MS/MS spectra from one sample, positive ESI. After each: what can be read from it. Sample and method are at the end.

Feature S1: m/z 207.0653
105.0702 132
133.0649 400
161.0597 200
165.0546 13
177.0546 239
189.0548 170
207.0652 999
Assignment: The ion is C11H11O4+. Estimated probability 1.00. tR 2.3 min.

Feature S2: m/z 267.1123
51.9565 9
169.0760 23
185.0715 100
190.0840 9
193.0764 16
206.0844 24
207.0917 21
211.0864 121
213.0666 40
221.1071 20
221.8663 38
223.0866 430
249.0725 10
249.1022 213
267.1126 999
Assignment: Ion C16H15N2O2+, likely [M+H]+ of C16H14N2O2; structure open. Estimated probability 0.97. tR 2.3 min.
Chance of each structure for C16H14N2O2 [M+H]+: O=CCCCC(=O)c1nccc2c1[nH]c1ccccc12 (in silico) 0.11; CC(=O)CCC(=O)c1nccc2c1[nH]c1ccccc12 (in silico) 0.05; not listed 0.84

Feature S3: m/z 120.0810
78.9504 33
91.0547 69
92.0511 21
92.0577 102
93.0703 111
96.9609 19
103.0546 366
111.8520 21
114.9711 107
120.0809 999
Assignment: The ion is C8H10N+. May be an in-source fragment. Estimated probability 1.00. tR 2.3 min.

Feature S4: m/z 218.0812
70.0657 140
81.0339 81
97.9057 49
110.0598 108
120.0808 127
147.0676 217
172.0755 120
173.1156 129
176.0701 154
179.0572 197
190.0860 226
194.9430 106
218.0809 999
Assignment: The ion is C12H12NO3+. Estimated probability 0.93. tR 2.3 min.
Chance of each structure for C12H11NO3 [M+H]+: 1-(2-oxo-3,4-dihydro-1H-quinolin-6-yl)propane-1,2-dione, CC(=O)C(=O)c1ccc2c(c1)CCC(=O)N2 0.10; not listed 0.90

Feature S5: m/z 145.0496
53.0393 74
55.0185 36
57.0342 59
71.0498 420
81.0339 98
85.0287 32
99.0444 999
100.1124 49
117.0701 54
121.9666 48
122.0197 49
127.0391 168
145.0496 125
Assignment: The ion is C6H9O4+. May be an in-source fragment. Estimated probability 1.00. tR 2.3 min.

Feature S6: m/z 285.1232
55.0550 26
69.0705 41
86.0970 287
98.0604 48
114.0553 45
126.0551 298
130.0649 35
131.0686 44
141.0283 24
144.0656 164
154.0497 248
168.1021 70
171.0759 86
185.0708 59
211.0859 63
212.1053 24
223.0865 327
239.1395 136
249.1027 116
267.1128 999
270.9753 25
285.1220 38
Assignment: Ion C16H17N2O3+, likely [M+H]+ of C16H16N2O3; structure open. Estimated probability 0.98. tR 2.3 min.
Chance of each structure for C16H16N2O3 [M+H]+: Fusarindole D, O=C(CCC(O)CO)c1nccc2c1[nH]c1ccccc12 0.24; Fusarindole E, O=C(c1nccc2c1[nH]c1ccccc12)C(O)CCCO 0.06; O=C(CCCC(O)O)c1nccc2c1[nH]c1ccccc12 (in silico) 0.04; O=C(CCCCO)c1nccc2c1[nH]c1ccc(O)cc12 0.04; not listed 0.62

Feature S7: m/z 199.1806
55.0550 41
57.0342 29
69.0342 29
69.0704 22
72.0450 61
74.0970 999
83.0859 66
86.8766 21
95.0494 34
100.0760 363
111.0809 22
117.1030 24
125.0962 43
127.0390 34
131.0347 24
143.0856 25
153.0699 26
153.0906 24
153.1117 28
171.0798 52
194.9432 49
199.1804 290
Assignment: Ion C11H23N2O+, likely [M+H]+ of C11H22N2O; structure open. Class: Organic carbonic acids and derivatives. Estimated probability 0.94. tR 2.3 min.
Chance of each structure for C11H22N2O [M+H]+: 3-cyclohexyl-1,1-diethylurea, CCN(CC)C(=O)NC1CCCCC1 0.20; not listed 0.80

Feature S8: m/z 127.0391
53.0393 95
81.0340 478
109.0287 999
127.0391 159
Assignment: The ion is C6H7O3+. Estimated probability 1.00. tR 2.3 min.

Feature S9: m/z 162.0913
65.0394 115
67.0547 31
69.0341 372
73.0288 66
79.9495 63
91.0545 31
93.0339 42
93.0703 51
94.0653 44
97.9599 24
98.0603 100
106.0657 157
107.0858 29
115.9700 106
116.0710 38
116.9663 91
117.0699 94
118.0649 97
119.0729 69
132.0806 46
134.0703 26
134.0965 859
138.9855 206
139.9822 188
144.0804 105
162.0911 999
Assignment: The ion is C10H12NO+. Estimated probability 0.97. tR 2.3 min.

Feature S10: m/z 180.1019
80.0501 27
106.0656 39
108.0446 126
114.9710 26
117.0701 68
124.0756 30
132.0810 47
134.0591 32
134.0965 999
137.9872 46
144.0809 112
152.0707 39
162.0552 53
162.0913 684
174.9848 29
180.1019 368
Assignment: Ion C10H14NO2+, likely [M+H]+ of C10H13NO2; structure open. Estimated probability 0.93. tR 2.4 min.

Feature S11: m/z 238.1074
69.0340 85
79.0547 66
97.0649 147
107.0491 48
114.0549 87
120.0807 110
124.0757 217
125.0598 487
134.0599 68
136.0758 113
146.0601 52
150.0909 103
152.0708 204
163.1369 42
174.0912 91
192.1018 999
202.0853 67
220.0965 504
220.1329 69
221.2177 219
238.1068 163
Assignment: Ion C12H16NO4+, likely [M+H]+ of C12H15NO4; structure open. Estimated probability 0.70. tR 2.4 min.

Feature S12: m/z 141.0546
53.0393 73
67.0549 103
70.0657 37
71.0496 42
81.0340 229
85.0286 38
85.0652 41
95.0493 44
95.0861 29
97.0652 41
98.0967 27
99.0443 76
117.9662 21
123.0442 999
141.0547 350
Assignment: Ion C7H9O3+, likely [M+H]+ of C7H8O3; structure open. Estimated probability 0.91. tR 2.4 min.
Chance of each structure for C7H8O3 [M+H]+: 2-(2-oxopropyl)-2H-furan-5-one, CC(=O)CC1C=CC(=O)O1 0.03; 4-(2-oxopropyl)-2H-furan-5-one, CC(=O)CC1=CCOC1=O 0.03; 1-acetyl-3-oxabicyclo[3.1.0]hexan-2-one, CC(=O)C12CC1COC2=O 0.03; 5-acetyl-5-methylfuran-2-one, CC(=O)C1(C)C=CC(=O)O1 0.03; 4-acetyl-2,3-dihydropyran-6-one, CC(=O)C1=CC(=O)OCC1 0.03; not listed 0.85

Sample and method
Organisms in the study include: Botrytis cinerea, Bacillus subtilis
Mass spectrometer: Q Exactive HF
Method: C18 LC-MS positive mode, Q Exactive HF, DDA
Data set: Botrytis-Bacillus - Interaction
Keywords: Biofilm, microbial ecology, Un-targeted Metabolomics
